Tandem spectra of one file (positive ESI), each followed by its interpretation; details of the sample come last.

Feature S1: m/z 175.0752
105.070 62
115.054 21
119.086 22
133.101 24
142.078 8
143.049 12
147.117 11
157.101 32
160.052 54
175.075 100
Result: Ion formula C11H11O2+; adduct and structure open. (p = 1.00). tR 3.2 min.
Peaks: m/z 105.070 C8H9+ (C3H2O2 lost); m/z 115.054 C9H7+ (C2H4O2 lost); m/z 119.086 C9H11+ (C2O2 lost); m/z 143.049 C10H7O+ (CH4O lost); m/z 160.052 C10H8O2+•; m/z 175.075 C11H11O2+ (precursor)

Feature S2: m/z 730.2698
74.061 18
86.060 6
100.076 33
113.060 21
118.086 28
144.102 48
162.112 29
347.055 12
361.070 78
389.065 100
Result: Ion formula C36H44NO15+; adduct and structure open. (p = 0.99). tR 3.2 min.
Peaks: m/z 74.061 C3H8NO+; m/z 86.060 C4H8NO+; m/z 100.076 C5H10NO+; m/z 113.060 C6H9O2+; m/z 118.086 C5H12NO2+; m/z 144.102 C7H14NO2+; m/z 162.112 C7H16NO3+; m/z 347.055 C20H11O6+; m/z 361.070 C21H13O6+; m/z 389.065 C22H13O7+

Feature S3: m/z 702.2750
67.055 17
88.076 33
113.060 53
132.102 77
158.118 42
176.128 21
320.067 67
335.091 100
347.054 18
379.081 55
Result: C35H44NO14+; most likely C35H43NO14 as [M+H]+. No structure assigned. Likely class: Anthracyclines. (p = 1.00). tR 3.3 min.
Peaks: m/z 67.055 C5H7+; m/z 88.076 C4H10NO+; m/z 113.060 C6H9O2+; m/z 132.102 C6H14NO2+; m/z 158.118 C8H16NO2+; m/z 176.128 C8H18NO3+; m/z 320.067 C19H12O5+•; m/z 335.091 C20H15O5+; m/z 347.054 C20H11O6+; m/z 379.081 C21H15O7+

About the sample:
Species: Streptomyces sp.
Mass spectrometer: Q Exactive HF
Title: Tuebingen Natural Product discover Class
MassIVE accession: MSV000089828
